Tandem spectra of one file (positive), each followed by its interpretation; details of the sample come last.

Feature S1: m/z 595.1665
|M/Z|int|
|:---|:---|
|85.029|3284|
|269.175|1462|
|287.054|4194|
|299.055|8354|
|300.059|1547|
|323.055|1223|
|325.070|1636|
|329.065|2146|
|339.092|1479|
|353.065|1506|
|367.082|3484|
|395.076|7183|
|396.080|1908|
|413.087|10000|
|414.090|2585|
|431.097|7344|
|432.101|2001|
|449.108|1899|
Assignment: Composition C27H31O15+; not identified further. Estimated probability 1.00. Observed at 204 s.
Fragment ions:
- 85.029: C4H5O2+
- 269.175: C15H25O4+
- 299.055: C16H11O6+
- 339.092: C12H19O11+
- 367.082: C20H15O7+
- 413.087: C21H17O9+
- 431.097: C21H19O10+
- 449.108: C21H21O11+

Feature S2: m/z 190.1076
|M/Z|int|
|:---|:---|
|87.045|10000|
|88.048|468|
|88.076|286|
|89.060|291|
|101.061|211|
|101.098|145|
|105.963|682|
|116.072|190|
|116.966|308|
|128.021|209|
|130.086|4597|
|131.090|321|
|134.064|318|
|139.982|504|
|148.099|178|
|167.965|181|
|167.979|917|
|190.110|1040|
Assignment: Composition C8H16NO4+; not identified further. Likely class: Carboxylic acids and derivatives. Estimated probability 1.00. Observed at 206 s.
Fragment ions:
- 87.045: C4H7O2+
- 130.086: C6H12NO2+
- 190.110: C8H16NO4+ precursor

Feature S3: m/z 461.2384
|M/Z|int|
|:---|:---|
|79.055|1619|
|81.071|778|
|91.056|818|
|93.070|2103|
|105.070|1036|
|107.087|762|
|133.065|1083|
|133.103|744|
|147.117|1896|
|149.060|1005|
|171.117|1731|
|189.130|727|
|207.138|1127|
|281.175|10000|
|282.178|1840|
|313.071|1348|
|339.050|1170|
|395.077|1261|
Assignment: Likely formula C22H36O10 ([M+H]+, ion C22H37O10+). Estimated probability 0.92. Observed at 208 s.
Fragment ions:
- 79.055: C6H7+
- 93.070: C7H9+
- 105.070: C8H9+
- 133.065: C9H9O+
- 147.117: C11H15+
- 149.060: C9H9O2+
- 171.117: C13H15+
- 207.138: C13H19O2+
- 281.175: C16H25O4+

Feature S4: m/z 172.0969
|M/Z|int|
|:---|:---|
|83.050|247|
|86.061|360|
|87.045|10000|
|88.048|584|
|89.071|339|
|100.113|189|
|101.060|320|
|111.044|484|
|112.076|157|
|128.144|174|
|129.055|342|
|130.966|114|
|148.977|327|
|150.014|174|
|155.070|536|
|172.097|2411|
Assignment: Composition C8H14NO3+; not identified further. Estimated probability 0.99. Observed at 208 s.
Fragment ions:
- 87.045: C4H7O2+
- 111.044: C6H7O2+
- 155.070: C8H11O3+
- 172.097: C8H14NO3+ precursor

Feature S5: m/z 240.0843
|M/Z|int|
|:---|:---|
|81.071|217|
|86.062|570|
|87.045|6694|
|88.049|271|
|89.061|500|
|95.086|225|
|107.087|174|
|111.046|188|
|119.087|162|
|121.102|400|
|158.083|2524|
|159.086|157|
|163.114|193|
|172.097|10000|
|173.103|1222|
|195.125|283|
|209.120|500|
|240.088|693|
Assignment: Likely formula C9H15NO5 ([M+Na]+, ion C9H15NNaO5+). Another ion of the same compound would help confirm this. Estimated probability 0.92. Observed at 209 s.
Fragment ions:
- 87.045: C4H7O2+
- 172.097: C8H14NO3+

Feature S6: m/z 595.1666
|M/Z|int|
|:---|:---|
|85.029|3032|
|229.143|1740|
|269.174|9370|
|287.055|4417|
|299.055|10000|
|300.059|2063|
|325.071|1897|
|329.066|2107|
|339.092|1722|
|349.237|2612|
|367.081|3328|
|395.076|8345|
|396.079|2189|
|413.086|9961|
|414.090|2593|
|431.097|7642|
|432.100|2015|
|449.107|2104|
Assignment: Composition C27H31O15+; not identified further. Estimated probability 1.00. Observed at 210 s.
Fragment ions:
- 85.029: C4H5O2+
- 229.143: C12H21O4+
- 269.174: C15H25O4+
- 287.055: C15H11O6+
- 299.055: C16H11O6+
- 325.071: C18H13O6+
- 329.066: C17H13O7+
- 339.092: C12H19O11+
- 367.081: C20H15O7+
- 413.086: C21H17O9+
- 431.097: C21H19O10+
- 449.107: C21H21O11+

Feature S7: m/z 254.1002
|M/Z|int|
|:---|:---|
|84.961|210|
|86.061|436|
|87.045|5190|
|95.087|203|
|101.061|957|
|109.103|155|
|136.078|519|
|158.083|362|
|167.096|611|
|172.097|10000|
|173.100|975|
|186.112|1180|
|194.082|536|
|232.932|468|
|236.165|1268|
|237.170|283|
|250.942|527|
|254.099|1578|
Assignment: Likely formula C10H17NO5 ([M+Na]+, ion C10H17NNaO5+). Likely class: Carboxylic acids and derivatives. Another ion of the same compound would help confirm this. Estimated probability 0.91. Observed at 211 s.
Fragment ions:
- 86.061: C4H8NO+
- 87.045: C4H7O2+
- 172.097: C8H14NO3+
- 186.112: C9H16NO3+
- 194.082: C10H12NO3+
- 254.099: C10H17NNaO5+ precursor

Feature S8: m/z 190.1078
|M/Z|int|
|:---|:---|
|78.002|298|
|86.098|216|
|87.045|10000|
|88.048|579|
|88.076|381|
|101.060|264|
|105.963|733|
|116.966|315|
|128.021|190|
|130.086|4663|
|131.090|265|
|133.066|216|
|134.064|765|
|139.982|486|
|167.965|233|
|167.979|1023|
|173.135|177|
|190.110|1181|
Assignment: Composition C8H16NO4+; not identified further. Estimated probability 1.00. Observed at 211 s.
Fragment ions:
- 87.045: C4H7O2+
- 130.086: C6H12NO2+
- 190.110: C8H16NO4+ precursor

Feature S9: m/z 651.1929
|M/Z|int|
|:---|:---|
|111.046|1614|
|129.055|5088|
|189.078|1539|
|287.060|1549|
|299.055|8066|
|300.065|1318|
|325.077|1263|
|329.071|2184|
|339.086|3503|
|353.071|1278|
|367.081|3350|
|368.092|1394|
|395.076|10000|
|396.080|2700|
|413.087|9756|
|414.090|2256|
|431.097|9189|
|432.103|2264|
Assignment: Likely formula C30H34O16 ([M+H]+, ion C30H35O16+). Likely class: Flavonoids. Estimated probability 0.97. Observed at 211 s.
Fragment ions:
- 129.055: C6H9O3+
- 325.077: C11H17O11+
- 367.081: C20H15O7+
- 395.076: C21H15O8+
- 413.087: C21H17O9+
- 431.097: C21H19O10+

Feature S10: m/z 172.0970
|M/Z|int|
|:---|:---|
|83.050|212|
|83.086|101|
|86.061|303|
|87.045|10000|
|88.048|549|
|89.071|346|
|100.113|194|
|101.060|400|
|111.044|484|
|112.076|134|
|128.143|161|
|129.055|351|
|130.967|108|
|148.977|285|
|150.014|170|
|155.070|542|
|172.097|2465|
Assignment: Composition C8H14NO3+; not identified further. Estimated probability 0.99. Observed at 215 s.
Fragment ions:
- 87.045: C4H7O2+
- 101.060: C5H9O2+
- 111.044: C6H7O2+
- 155.070: C8H11O3+
- 172.097: C8H14NO3+ precursor

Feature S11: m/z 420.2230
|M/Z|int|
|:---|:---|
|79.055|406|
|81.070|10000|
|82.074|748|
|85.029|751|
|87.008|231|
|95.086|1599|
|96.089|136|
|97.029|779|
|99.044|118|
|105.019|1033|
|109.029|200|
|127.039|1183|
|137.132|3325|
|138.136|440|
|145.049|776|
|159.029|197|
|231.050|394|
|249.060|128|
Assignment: Likely formula C19H30O9 ([M+NH4]+, ion C19H34NO9+). Estimated probability 0.98. Observed at 218 s.
Chance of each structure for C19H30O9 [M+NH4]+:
- C=CC(C)(CCC=C(C)C)OC1OC(COC(=O)CC(=O)O)C(O)C(O)C1O, p=0.44
- CC(C)=CCCC(C)=CCOC1OC(COC(=O)CC(=O)O)C(O)C(O)C1O, p=0.33
- other, p=0.23
Fragment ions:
- 79.055: C6H7+
- 81.070: C6H9+
- 85.029: C4H5O2+
- 95.086: C7H11+
- 97.029: C5H5O2+
- 105.019: C3H5O4+
- 127.039: C6H7O3+
- 137.132: C10H17+
- 145.049: C6H9O4+

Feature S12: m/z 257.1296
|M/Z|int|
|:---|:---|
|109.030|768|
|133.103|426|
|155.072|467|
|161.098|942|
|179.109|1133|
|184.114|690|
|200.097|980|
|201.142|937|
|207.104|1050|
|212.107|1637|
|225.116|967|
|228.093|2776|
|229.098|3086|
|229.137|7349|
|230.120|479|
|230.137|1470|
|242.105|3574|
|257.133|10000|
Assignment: No confident match or formula. Observed at 220 s.

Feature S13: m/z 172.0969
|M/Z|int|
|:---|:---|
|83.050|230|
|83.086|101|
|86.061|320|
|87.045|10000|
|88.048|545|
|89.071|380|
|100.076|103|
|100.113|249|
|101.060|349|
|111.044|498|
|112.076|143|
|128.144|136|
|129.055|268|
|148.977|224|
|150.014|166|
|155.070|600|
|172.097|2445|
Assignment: Composition C8H14NO3+; not identified further. Estimated probability 0.99. Observed at 221 s.
Fragment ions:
- 87.045: C4H7O2+
- 111.044: C6H7O2+
- 155.070: C8H11O3+
- 172.097: C8H14NO3+ precursor

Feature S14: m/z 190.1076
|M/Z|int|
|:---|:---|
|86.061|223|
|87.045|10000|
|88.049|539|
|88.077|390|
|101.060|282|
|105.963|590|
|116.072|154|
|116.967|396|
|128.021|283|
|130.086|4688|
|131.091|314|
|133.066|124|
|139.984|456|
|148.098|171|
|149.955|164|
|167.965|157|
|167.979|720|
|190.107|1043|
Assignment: Composition C8H16NO4+; not identified further. Likely class: Carboxylic acids and derivatives. Estimated probability 1.00. Observed at 224 s.
Fragment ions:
- 87.045: C4H7O2+
- 130.086: C6H12NO2+
- 190.107: C8H16NO4+ precursor

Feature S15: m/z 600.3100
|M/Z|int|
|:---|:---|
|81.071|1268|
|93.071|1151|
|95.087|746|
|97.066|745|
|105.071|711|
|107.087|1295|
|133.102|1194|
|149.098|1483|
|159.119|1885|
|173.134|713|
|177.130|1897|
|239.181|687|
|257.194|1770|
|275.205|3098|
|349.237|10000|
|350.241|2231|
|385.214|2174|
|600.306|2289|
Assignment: Not annotated. Observed at 225 s.

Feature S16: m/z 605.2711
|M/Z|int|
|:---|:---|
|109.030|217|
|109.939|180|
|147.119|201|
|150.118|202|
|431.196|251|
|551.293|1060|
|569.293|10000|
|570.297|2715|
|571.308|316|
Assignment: Not annotated. Observed at 226 s.

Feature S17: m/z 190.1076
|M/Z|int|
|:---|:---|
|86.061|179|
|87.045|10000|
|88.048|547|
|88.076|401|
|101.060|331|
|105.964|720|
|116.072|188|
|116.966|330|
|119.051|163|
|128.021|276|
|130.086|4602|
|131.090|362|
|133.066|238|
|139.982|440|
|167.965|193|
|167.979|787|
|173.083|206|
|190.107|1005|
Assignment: Composition C8H16NO4+; not identified further. Likely class: Carboxylic acids and derivatives. Estimated probability 1.00. Observed at 229 s.
Fragment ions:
- 87.045: C4H7O2+
- 88.076: C4H10NO+
- 130.086: C6H12NO2+
- 190.107: C8H16NO4+ precursor

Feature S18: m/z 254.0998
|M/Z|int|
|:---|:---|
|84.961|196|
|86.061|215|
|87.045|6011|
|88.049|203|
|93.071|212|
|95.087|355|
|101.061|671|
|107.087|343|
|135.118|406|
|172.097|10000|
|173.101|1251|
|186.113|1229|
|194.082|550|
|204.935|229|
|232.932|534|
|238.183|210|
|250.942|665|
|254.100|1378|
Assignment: Likely formula C10H17NO5 ([M+Na]+, ion C10H17NNaO5+). Another ion of the same compound would help confirm this. Estimated probability 0.91. Observed at 229 s.
Fragment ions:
- 87.045: C4H7O2+
- 172.097: C8H14NO3+
- 186.113: C9H16NO3+
- 194.082: C10H12NO3+
- 254.100: C10H17NNaO5+ precursor

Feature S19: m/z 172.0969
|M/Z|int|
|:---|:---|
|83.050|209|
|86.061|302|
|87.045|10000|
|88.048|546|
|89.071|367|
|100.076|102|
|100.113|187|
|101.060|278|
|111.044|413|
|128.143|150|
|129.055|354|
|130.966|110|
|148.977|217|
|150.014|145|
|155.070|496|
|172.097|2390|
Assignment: Composition C8H14NO3+; not identified further. Estimated probability 0.99. Observed at 233 s.
Fragment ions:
- 87.045: C4H7O2+
- 111.044: C6H7O2+
- 155.070: C8H11O3+
- 172.097: C8H14NO3+ precursor

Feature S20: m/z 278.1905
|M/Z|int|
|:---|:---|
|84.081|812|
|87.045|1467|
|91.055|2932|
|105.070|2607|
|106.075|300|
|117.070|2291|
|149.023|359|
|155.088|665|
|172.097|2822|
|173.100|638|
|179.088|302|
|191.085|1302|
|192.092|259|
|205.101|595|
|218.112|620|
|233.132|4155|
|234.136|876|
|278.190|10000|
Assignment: Composition C20H24N+; not identified further. Estimated probability 1.00. Observed at 234 s.
Fragment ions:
- 84.081: C5H10N+
- 91.055: C7H7+
- 105.070: C8H9+
- 117.070: C9H9+
- 191.085: C15H11+
- 205.101: C16H13+
- 233.132: C18H17+
- 278.190: C20H24N+ precursor

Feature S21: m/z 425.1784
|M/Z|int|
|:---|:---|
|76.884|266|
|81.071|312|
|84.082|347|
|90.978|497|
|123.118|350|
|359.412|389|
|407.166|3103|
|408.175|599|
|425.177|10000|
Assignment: No confident match or formula. Observed at 235 s.

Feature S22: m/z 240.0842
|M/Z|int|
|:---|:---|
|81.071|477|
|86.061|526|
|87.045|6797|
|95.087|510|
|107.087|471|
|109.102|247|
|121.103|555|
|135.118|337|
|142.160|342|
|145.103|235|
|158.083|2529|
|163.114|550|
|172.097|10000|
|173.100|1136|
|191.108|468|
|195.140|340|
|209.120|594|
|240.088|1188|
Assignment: Likely formula C9H15NO5 ([M+Na]+, ion C9H15NNaO5+). Another ion of the same compound would help confirm this. Estimated probability 0.92. Observed at 235 s.
Fragment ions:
- 87.045: C4H7O2+
- 172.097: C8H14NO3+

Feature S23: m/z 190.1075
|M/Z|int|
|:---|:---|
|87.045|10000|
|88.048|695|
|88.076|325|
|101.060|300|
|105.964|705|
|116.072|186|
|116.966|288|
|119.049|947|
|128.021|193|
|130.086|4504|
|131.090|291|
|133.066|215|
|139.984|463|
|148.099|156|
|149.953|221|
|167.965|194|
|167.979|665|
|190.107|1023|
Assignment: Composition C8H16NO4+; not identified further. Estimated probability 1.00. Observed at 237 s.
Fragment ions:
- 87.045: C4H7O2+
- 119.049: C8H7O+
- 130.086: C6H12NO2+
- 190.107: C8H16NO4+ precursor

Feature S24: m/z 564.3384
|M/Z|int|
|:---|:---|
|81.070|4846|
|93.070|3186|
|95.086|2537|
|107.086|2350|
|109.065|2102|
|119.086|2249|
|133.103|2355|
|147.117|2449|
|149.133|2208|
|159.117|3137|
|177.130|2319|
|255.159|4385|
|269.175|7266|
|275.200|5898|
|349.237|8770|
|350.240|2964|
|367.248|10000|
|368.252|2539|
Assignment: Likely formula C27H46O11 ([M+NH4]+, ion C27H50NO11+). Estimated probability 0.95. Observed at 238 s.
Fragment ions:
- 81.070: C6H9+
- 93.070: C7H9+
- 95.086: C7H11+
- 107.086: C8H11+
- 109.065: C7H9O+
- 119.086: C9H11+
- 147.117: C11H15+
- 149.133: C11H17+
- 159.117: C12H15+
- 269.175: C15H25O4+
- 367.248: C21H35O5+

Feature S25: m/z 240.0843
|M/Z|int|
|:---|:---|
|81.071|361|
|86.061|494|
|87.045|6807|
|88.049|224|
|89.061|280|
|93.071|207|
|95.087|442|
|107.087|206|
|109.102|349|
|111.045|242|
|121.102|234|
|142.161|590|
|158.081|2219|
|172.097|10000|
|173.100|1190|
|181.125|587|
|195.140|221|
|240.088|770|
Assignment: Likely formula C9H15NO5 ([M+Na]+, ion C9H15NNaO5+). Another ion of the same compound would help confirm this. Estimated probability 0.92. Observed at 241 s.
Fragment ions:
- 87.045: C4H7O2+
- 158.081: C7H12NO3+
- 172.097: C8H14NO3+

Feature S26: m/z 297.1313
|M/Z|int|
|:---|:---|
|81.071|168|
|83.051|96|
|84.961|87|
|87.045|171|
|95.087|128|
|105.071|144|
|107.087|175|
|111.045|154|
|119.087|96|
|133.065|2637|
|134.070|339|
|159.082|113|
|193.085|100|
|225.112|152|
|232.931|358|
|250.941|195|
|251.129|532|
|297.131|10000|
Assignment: No confident match or formula. Observed at 243 s.

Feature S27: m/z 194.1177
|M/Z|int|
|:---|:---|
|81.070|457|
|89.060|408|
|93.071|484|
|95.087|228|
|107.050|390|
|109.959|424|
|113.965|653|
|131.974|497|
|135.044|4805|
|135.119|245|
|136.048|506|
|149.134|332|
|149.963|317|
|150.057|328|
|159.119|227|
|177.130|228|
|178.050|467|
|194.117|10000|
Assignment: Composition C11H16NO2+; not identified further. Estimated probability 0.98. Observed at 245 s.
Fragment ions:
- 81.070: C6H9+
- 93.071: C7H9+
- 107.050: C7H7O+
- 135.044: C8H7O2+
- 194.117: C11H16NO2+ precursor

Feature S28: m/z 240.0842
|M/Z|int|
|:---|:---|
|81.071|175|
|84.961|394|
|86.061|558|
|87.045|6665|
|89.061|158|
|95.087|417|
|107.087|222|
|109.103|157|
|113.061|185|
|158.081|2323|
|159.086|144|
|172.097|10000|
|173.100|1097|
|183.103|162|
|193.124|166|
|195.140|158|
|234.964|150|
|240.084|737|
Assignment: Likely formula C9H15NO5 ([M+Na]+, ion C9H15NNaO5+). Another ion of the same compound would help confirm this. Estimated probability 0.92. Observed at 247 s.
Fragment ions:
- 87.045: C4H7O2+
- 158.081: C7H12NO3+
- 172.097: C8H14NO3+
- 240.084: C9H15NNaO5+ precursor

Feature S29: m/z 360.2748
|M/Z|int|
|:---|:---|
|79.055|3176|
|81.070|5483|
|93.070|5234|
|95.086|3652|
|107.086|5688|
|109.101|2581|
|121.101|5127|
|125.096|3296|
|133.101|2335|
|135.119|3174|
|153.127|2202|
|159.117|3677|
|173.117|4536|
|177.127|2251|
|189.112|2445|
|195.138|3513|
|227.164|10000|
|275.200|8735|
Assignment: Likely formula C19H34O5 ([M+NH4]+, ion C19H38NO5+). Estimated probability 0.92. Observed at 247 s.
Fragment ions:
- 79.055: C6H7+
- 81.070: C6H9+
- 93.070: C7H9+
- 95.086: C7H11+
- 107.086: C8H11+
- 109.101: C8H13+
- 121.101: C9H13+
- 125.096: C8H13O+
- 133.101: C10H13+
- 153.127: C10H17O+
- 159.117: C12H15+
- 173.117: C9H17O3+
- 177.127: C12H17O+
- 189.112: C9H17O4+
- 195.138: C12H19O2+
- 227.164: C13H23O3+
- 275.200: C18H27O2+

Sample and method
Organism: Zea mays
Acquired on: Q-Exactive
Sample: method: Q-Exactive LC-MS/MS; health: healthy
Project: 3D-Maize I
Keywords: Maize, Metabolomics, LC-MS/MS
